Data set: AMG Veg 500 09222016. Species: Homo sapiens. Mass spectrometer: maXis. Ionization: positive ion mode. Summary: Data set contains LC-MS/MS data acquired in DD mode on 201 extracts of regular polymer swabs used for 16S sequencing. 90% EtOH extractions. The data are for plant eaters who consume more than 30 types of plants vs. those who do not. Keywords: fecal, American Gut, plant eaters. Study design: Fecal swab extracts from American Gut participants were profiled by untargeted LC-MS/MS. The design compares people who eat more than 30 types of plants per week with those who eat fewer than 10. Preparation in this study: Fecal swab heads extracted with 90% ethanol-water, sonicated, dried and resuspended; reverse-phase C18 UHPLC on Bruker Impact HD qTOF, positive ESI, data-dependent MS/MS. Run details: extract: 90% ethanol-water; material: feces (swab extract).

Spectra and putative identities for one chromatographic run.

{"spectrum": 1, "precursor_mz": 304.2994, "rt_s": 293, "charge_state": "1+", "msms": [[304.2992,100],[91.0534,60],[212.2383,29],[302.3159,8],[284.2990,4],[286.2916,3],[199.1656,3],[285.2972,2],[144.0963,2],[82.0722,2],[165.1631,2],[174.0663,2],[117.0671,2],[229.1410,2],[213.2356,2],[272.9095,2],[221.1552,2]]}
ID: The ion is C21H38N+.
Annotated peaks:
- 91.0534 = C7H7+
- 304.2992 = precursor

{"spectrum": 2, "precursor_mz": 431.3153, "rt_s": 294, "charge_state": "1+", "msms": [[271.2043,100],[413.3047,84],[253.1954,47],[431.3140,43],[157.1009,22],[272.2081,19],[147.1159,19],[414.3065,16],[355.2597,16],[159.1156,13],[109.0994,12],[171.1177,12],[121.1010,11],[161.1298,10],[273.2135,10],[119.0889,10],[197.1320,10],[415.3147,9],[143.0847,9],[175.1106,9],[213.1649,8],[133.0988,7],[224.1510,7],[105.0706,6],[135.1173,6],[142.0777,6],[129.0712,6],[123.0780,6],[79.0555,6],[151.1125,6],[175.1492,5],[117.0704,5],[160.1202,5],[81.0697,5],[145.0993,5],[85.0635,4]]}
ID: C27H43O4+; most likely C27H42O4 as [M+H]+. No structure assigned. Likely class: Steroids and steroid derivatives.
Annotated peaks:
- 81.0697 = C6H9+
- 85.0635 = C5H9O+
- 121.1010 = C9H13+
- 143.0847 = C11H11+
- 147.1159 = C11H15+
- 157.1009 = C12H13+
- 159.1156 = C12H15+
- 175.1106 = C12H15O+
- 197.1320 = C15H17+
- 271.2043 = C19H27O+
- 413.3047 = C27H41O3+
- 431.3140 = precursor

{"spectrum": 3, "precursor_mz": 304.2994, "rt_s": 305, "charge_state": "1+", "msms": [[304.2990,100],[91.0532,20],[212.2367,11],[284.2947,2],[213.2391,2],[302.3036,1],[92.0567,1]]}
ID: Benzododecinium, CCCCCCCCCCCC[N+](C)(C)Cc1ccccc1 or a close isomer (C21H38N, [M]+). Likely class: Benzene and substituted derivatives.
Possible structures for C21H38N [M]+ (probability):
- Benzododecinium, CCCCCCCCCCCC[N+](C)(C)Cc1ccccc1, p=0.94
- none of these, p=0.06
Annotated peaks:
- 91.0532 = C7H7+
- 212.2367 = C14H30N+
- 304.2990 = precursor

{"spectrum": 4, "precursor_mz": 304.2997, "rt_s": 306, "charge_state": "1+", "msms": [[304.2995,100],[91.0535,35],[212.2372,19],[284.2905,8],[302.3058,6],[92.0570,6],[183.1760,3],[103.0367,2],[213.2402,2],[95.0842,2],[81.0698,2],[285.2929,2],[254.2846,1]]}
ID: Benzododecinium, CCCCCCCCCCCC[N+](C)(C)Cc1ccccc1 or a close isomer (C21H38N, [M]+).
Possible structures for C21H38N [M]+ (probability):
- Benzododecinium, CCCCCCCCCCCC[N+](C)(C)Cc1ccccc1, p=0.95
- none of these, p=0.05
Annotated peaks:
- 81.0698 = C6H9+
- 91.0535 = C7H7+
- 95.0842 = C7H11+
- 212.2372 = C14H30N+
- 304.2995 = precursor

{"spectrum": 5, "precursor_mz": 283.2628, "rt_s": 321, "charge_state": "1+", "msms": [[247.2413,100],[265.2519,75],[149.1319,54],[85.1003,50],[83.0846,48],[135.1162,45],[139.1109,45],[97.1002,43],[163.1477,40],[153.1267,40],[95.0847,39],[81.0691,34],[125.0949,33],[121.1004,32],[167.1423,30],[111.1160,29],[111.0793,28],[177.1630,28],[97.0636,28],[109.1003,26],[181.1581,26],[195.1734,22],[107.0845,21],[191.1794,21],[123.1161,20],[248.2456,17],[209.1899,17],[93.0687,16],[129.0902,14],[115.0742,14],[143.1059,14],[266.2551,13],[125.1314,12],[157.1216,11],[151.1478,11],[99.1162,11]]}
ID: The ion is C18H35O2+.
Annotated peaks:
- 81.0691 = C6H9+
- 83.0846 = C6H11+
- 85.1003 = C6H13+
- 93.0687 = C7H9+
- 95.0847 = C7H11+
- 97.0636 = C6H9O+
- 97.1002 = C7H13+
- 99.1162 = C7H15+
- 107.0845 = C8H11+
- 109.1003 = C8H13+
- 111.0793 = C7H11O+
- 111.1160 = C8H15+
- 115.0742 = C6H11O2+
- 121.1004 = C9H13+
- 123.1161 = C9H15+
- 125.0949 = C8H13O+
- 125.1314 = C9H17+
- 129.0902 = C7H13O2+
- 135.1162 = C10H15+
- 139.1109 = C9H15O+
- 143.1059 = C8H15O2+
- 149.1319 = C11H17+
- 151.1478 = C11H19+
- 153.1267 = C10H17O+
- 157.1216 = C9H17O2+
- 167.1423 = C11H19O+
- 181.1581 = C12H21O+
- 195.1734 = C13H23O+
- 209.1899 = C14H25O+
- 247.2413 = C18H31+
- 265.2519 = C18H33O+

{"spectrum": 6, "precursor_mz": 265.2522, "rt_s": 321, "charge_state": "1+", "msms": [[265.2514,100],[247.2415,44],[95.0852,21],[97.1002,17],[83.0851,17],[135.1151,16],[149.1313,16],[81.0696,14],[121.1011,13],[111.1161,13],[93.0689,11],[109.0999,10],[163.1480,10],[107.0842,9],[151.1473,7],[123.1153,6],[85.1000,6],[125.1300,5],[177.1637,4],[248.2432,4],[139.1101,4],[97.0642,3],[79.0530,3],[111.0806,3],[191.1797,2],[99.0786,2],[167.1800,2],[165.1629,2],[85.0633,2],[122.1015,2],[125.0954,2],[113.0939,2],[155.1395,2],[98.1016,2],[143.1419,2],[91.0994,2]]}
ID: The ion is C18H33O+.
Annotated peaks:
- 79.0530 = C6H7+
- 81.0696 = C6H9+
- 83.0851 = C6H11+
- 85.1000 = C6H13+
- 93.0689 = C7H9+
- 95.0852 = C7H11+
- 97.0642 = C6H9O+
- 97.1002 = C7H13+
- 107.0842 = C8H11+
- 109.0999 = C8H13+
- 111.0806 = C7H11O+
- 111.1161 = C8H15+
- 121.1011 = C9H13+
- 123.1153 = C9H15+
- 125.0954 = C8H13O+
- 149.1313 = C11H17+
- 151.1473 = C11H19+
- 163.1480 = C12H19+
- 165.1629 = C12H21+
- 177.1637 = C13H21+
- 247.2415 = C18H31+
- 265.2514 = precursor

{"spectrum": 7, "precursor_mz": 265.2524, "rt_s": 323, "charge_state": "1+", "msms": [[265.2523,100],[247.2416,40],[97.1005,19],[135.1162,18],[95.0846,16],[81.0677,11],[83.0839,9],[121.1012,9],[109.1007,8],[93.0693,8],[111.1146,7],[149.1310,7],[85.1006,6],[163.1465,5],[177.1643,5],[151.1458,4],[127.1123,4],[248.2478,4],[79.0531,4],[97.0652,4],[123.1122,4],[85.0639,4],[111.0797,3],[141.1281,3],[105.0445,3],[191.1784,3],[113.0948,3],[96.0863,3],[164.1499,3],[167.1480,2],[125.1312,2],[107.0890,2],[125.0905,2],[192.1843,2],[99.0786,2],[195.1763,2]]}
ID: The ion is C18H33O+. Likely class: Fatty Acyls.
Annotated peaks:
- 79.0531 = C6H7+
- 85.0639 = C5H9O+
- 85.1006 = C6H13+
- 93.0693 = C7H9+
- 95.0846 = C7H11+
- 97.0652 = C6H9O+
- 97.1005 = C7H13+
- 109.1007 = C8H13+
- 111.0797 = C7H11O+
- 113.0948 = C7H13O+
- 121.1012 = C9H13+
- 125.1312 = C9H17+
- 135.1162 = C10H15+
- 149.1310 = C11H17+
- 163.1465 = C12H19+
- 191.1784 = C14H23+
- 247.2416 = C18H31+
- 265.2523 = precursor

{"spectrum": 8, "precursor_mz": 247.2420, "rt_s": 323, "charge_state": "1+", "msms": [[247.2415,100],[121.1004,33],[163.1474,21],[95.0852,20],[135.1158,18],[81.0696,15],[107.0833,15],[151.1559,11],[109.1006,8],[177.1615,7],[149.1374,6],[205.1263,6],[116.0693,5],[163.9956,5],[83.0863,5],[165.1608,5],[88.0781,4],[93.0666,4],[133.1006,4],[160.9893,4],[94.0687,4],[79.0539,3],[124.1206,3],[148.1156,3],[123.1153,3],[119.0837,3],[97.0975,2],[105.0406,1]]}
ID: The ion is C18H31+. Another ion of the same compound would help confirm this.
Annotated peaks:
- 79.0539 = C6H7+
- 81.0696 = C6H9+
- 95.0852 = C7H11+
- 109.1006 = C8H13+
- 121.1004 = C9H13+
- 123.1153 = C9H15+
- 133.1006 = C10H13+
- 135.1158 = C10H15+
- 163.1474 = C12H19+
- 247.2415 = precursor

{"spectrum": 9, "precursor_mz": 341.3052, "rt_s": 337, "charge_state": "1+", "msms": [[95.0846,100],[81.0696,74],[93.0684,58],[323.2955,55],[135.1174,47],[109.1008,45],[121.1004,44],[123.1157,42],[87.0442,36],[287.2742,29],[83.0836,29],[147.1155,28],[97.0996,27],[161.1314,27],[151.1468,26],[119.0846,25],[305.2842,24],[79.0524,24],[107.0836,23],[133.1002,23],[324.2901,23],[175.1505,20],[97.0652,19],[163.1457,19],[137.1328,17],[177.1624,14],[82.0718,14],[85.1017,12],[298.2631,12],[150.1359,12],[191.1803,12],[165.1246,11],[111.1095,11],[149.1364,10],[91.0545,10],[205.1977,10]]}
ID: C21H41O3+; most likely C21H40O3 as [M+H]+. No structure assigned.
Possible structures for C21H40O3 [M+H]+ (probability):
- henicosa-12,15-diene-1,2,4-triol, CCCCCC=CCC=CCCCCCCCC(O)CC(O)CO, p=0.27
- henicosa-12,15-diene-1,2,3-triol, CCCCCC=CCC=CCCCCCCCCC(O)C(O)CO, p=0.05
- none of these, p=0.68
Annotated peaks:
- 81.0696 = C6H9+
- 85.1017 = C6H13+
- 87.0442 = C4H7O2+
- 91.0545 = C7H7+
- 95.0846 = C7H11+
- 97.0652 = C6H9O+
- 109.1008 = C8H13+
- 119.0846 = C9H11+
- 121.1004 = C9H13+
- 123.1157 = C9H15+
- 133.1002 = C10H13+
- 137.1328 = C10H17+
- 147.1155 = C11H15+
- 151.1468 = C11H19+
- 161.1314 = C12H17+
- 177.1624 = C13H21+

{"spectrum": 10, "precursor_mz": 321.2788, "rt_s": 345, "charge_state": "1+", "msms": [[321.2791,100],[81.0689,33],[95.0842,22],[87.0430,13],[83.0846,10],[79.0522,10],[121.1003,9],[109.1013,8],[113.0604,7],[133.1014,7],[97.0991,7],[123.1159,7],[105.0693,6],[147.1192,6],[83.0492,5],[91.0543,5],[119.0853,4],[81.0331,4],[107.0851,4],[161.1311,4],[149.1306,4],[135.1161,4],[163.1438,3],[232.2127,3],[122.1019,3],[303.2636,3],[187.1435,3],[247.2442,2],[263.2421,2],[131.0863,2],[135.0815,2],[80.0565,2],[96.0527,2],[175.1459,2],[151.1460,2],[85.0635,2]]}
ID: The ion is C21H37O2+.
Annotated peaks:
- 81.0331 = C5H5O+
- 81.0689 = C6H9+
- 83.0492 = C5H7O+
- 83.0846 = C6H11+
- 85.0635 = C5H9O+
- 87.0430 = C4H7O2+
- 91.0543 = C7H7+
- 95.0842 = C7H11+
- 105.0693 = C8H9+
- 107.0851 = C8H11+
- 109.1013 = C8H13+
- 119.0853 = C9H11+
- 121.1003 = C9H13+
- 123.1159 = C9H15+
- 133.1014 = C10H13+
- 135.1161 = C10H15+
- 161.1311 = C12H17+
- 321.2791 = precursor

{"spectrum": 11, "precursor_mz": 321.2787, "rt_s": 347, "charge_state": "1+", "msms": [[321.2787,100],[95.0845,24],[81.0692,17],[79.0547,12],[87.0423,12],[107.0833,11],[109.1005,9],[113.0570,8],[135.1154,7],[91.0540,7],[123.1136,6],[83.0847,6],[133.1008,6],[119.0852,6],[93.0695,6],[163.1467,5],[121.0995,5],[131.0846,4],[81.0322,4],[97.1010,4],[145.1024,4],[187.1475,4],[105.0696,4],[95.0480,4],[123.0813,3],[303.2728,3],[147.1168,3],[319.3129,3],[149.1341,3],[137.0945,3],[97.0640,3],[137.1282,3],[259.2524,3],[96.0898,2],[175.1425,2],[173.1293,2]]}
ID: The ion is C21H37O2+.
Annotated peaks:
- 79.0547 = C6H7+
- 81.0322 = C5H5O+
- 81.0692 = C6H9+
- 83.0847 = C6H11+
- 91.0540 = C7H7+
- 93.0695 = C7H9+
- 95.0480 = C6H7O+
- 95.0845 = C7H11+
- 97.0640 = C6H9O+
- 97.1010 = C7H13+
- 105.0696 = C8H9+
- 109.1005 = C8H13+
- 119.0852 = C9H11+
- 131.0846 = C10H11+
- 133.1008 = C10H13+
- 135.1154 = C10H15+
- 137.0945 = C9H13O+
- 147.1168 = C11H15+
- 163.1467 = C12H19+
- 321.2787 = precursor

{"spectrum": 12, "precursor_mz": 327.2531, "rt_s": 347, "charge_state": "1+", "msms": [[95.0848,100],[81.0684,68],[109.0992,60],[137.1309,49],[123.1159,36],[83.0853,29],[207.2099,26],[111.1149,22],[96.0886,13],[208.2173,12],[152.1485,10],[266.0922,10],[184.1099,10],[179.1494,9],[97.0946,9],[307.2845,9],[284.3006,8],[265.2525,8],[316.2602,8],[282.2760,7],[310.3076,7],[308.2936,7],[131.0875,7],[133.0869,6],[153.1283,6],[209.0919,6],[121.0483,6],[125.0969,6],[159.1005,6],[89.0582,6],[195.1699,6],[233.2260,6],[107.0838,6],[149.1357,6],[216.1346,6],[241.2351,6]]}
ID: The ion is C19H35O4+.
Annotated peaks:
- 83.0853 = C6H11+
- 95.0848 = C7H11+
- 121.0483 = C4H9O4+
- 123.1159 = C9H15+
- 137.1309 = C10H17+
- 159.1005 = C8H15O3+
- 207.2099 = C15H27+
- 233.2260 = C17H29+

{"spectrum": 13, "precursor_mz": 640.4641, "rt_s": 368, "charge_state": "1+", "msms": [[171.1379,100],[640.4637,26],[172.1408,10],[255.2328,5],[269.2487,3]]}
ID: C32H66NO11+; most likely C32H62O11 as [M+NH4]+. No structure assigned.
Possible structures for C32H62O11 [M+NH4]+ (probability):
- CCCCCCCC(=O)OCCOCCOCCOCCOCCOCCOCCOCCOC(=O)CCCCCCC, p=0.49
- CCCCCCCC(=O)OCCOCCOCCOCCOCCOCCOCCOCCOC(=O)C(CC)CCCC, p=0.05
- none of these, p=0.46
Annotated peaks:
- 171.1379 = C10H19O2+
- 640.4637 = precursor

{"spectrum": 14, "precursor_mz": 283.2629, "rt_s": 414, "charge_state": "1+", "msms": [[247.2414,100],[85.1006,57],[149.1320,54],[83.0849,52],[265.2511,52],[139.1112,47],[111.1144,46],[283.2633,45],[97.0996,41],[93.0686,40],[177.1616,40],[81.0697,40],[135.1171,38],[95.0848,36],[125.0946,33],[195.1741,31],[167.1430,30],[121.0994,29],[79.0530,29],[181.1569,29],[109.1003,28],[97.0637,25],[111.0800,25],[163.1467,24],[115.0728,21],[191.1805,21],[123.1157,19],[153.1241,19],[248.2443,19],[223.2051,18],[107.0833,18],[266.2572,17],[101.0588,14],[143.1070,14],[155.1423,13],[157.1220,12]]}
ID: The ion is C18H35O2+.
Annotated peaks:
- 79.0530 = C6H7+
- 81.0697 = C6H9+
- 83.0849 = C6H11+
- 85.1006 = C6H13+
- 93.0686 = C7H9+
- 95.0848 = C7H11+
- 97.0637 = C6H9O+
- 101.0588 = C5H9O2+
- 109.1003 = C8H13+
- 111.0800 = C7H11O+
- 123.1157 = C9H15+
- 125.0946 = C8H13O+
- 135.1171 = C10H15+
- 139.1112 = C9H15O+
- 143.1070 = C8H15O2+
- 149.1320 = C11H17+
- 155.1423 = C10H19O+
- 157.1220 = C9H17O2+
- 167.1430 = C11H19O+
- 181.1569 = C12H21O+
- 195.1741 = C13H23O+
- 223.2051 = C15H27O+
- 247.2414 = C18H31+
- 265.2511 = C18H33O+
- 283.2633 = precursor

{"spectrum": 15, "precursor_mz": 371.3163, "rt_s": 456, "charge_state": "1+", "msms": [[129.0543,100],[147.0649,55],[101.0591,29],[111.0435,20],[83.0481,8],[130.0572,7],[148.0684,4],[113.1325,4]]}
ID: [M+H]+ of C22H42O4. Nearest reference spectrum Di(2-ethylhexyl) adipate, CCCCC(CC)COC(=O)CCCCC(=O)OCC(CC)CCCC; the fit is partial, so an isomer is as likely.
Annotated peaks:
- 101.0591 = C5H9O2+
- 111.0435 = C6H7O2+
- 129.0543 = C6H9O3+
- 147.0649 = C6H11O4+

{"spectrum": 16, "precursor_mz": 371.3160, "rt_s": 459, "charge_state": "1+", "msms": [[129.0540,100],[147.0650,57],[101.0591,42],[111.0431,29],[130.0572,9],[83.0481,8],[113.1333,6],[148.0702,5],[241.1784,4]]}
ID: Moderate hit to Di(2-ethylhexyl) adipate, C(CCC)C(CC)COC(=O)CCCCC(=O)OCC(CC)CCCC; C22H42O4 as [M+H]+. The formula is firmer than the structure.
Annotated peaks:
- 83.0481 = C5H7O+
- 101.0591 = C5H9O2+
- 111.0431 = C6H7O2+
- 129.0540 = C6H9O3+
- 147.0650 = C6H11O4+
- 241.1784 = C14H25O3+

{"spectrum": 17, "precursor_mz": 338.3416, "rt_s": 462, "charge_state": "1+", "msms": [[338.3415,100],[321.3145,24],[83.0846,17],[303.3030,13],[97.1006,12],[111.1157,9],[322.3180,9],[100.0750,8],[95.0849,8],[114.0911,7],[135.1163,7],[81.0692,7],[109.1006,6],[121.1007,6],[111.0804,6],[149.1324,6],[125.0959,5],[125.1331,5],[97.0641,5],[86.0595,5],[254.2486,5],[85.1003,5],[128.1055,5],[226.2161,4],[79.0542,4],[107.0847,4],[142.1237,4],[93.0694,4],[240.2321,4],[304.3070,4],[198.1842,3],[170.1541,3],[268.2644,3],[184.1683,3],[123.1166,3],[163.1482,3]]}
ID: C22H44NO+; most likely C22H43NO as [M+H]+. No structure assigned.
Annotated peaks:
- 79.0542 = C6H7+
- 81.0692 = C6H9+
- 83.0846 = C6H11+
- 85.1003 = C6H13+
- 86.0595 = C4H8NO+
- 93.0694 = C7H9+
- 95.0849 = C7H11+
- 97.0641 = C6H9O+
- 97.1006 = C7H13+
- 100.0750 = C5H10NO+
- 107.0847 = C8H11+
- 109.1006 = C8H13+
- 111.0804 = C7H11O+
- 111.1157 = C8H15+
- 114.0911 = C6H12NO+
- 121.1007 = C9H13+
- 123.1166 = C9H15+
- 125.0959 = C8H13O+
- 128.1055 = C7H14NO+
- 135.1163 = C10H15+
- 149.1324 = C11H17+
- 163.1482 = C12H19+
- 170.1541 = C10H20NO+
- 184.1683 = C11H22NO+
- 198.1842 = C12H24NO+
- 226.2161 = C14H28NO+
- 303.3030 = C22H39+
- 321.3145 = C22H41O+
- 338.3415 = precursor

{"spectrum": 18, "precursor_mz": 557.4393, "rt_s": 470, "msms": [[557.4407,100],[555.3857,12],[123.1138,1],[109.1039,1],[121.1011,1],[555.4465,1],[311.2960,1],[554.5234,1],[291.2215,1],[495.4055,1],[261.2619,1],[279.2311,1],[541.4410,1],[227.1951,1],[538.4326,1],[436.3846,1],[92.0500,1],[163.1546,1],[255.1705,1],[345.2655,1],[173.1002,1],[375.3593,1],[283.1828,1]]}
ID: Unknown.
